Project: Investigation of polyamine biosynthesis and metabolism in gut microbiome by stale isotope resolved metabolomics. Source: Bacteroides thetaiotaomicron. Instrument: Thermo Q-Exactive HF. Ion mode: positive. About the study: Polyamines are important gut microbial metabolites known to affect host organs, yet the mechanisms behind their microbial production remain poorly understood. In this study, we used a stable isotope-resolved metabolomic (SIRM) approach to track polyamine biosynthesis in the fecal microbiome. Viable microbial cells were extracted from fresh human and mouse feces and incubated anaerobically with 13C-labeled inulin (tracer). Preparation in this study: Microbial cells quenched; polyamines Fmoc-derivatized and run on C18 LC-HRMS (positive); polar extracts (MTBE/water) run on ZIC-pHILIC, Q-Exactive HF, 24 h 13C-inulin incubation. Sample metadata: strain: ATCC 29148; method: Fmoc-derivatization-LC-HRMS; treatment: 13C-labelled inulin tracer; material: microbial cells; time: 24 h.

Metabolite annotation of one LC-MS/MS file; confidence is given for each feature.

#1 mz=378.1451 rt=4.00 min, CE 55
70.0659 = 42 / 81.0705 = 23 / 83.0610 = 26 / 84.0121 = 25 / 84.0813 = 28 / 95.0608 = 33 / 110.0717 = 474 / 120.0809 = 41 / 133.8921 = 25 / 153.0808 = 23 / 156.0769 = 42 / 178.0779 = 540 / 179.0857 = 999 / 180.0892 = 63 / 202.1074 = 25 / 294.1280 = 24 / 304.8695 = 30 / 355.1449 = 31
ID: Ion C21H20N3O4+, likely [M+H]+ of C21H19N3O4; structure open. Estimated probability 0.95.
Peak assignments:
179.0857: C14H11+
178.0779: C14H10+•
156.0769: C6H10N3O2+
120.0809: C8H10N+
110.0717: C5H8N3+
70.0659: C4H8N+
Ranked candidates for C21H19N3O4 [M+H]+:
O=C(NC(Cc1cnc[nH]1)C(=O)O)OCC1c2ccccc2-c2ccccc21 0.55
NC(Cc1cnc[nH]1)(C(=O)O)C(=O)OCC1c2ccccc2-c2ccccc21 0.04
O=C(NC(Cc1ccn[nH]1)C(=O)O)OCC1c2ccccc2-c2ccccc21 0.04
O=C(NC(Cn1cccn1)C(=O)O)OCC1c2ccccc2-c2ccccc21 0.03
other 0.34

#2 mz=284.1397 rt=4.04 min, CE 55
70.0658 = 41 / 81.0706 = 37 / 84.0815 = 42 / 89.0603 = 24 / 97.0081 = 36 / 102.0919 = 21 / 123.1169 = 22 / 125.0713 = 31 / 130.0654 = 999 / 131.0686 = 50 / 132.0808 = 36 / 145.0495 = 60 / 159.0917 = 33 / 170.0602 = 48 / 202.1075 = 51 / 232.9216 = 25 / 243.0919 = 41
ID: C16H17N3O2, [M+H]+: cyclo(L-Trp-L-Pro) or an isomer (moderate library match). O=C1NC(Cc2c[nH]c3ccccc23)C(=O)N2CCCC12.
Peak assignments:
170.0602: C11H8NO+
159.0917: C10H11N2+
132.0808: C9H10N+
130.0654: C9H8N+
125.0713: C6H9N2O+

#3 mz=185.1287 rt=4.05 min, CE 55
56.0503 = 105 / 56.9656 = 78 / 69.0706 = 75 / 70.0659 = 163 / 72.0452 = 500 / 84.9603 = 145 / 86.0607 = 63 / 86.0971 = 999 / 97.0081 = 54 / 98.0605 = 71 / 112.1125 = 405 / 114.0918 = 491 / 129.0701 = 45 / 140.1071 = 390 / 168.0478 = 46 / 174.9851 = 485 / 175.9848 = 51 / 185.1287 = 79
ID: Ion formula C9H17N2O2+; adduct and structure open. Estimated probability 0.98.
Peak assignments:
185.1287: C9H17N2O2+ (precursor)
140.1071: C8H14NO+
114.0918: C6H12NO+
112.1125: C7H14N+
98.0605: C5H8NO+
86.0971: C5H12N+
86.0607: C4H8NO+
72.0452: C3H6NO+
70.0659: C4H8N+
69.0706: C5H9+
56.0503: C3H6N+
Ranked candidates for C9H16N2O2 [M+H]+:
3-methyl-6-(2-methylpropyl)piperazine-2,5-dione, CC(C)CC1NC(=O)C(C)NC1=O 0.18
other 0.82

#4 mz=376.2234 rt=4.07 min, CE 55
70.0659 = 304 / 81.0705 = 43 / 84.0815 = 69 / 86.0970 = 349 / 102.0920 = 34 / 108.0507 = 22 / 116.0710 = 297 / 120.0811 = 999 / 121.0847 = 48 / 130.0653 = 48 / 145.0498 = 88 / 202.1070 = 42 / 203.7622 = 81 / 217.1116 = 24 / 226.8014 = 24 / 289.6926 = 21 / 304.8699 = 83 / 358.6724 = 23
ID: Ion C20H30N3O4+, likely [M+H]+ of C20H29N3O4; structure open. Estimated probability 0.95.
Peak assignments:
145.0498: C6H9O4+
130.0653: C9H8N+
120.0811: C8H10N+
116.0710: C5H10NO2+
86.0970: C5H12N+
84.0815: C5H10N+
81.0705: C6H9+
70.0659: C4H8N+

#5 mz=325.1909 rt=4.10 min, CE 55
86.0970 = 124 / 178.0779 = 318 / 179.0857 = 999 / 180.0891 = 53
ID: Ion formula C20H25N2O2+; adduct and structure open. Estimated probability 1.00.
Peak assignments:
179.0857: C14H11+
178.0779: C14H10+•
86.0970: C5H12N+
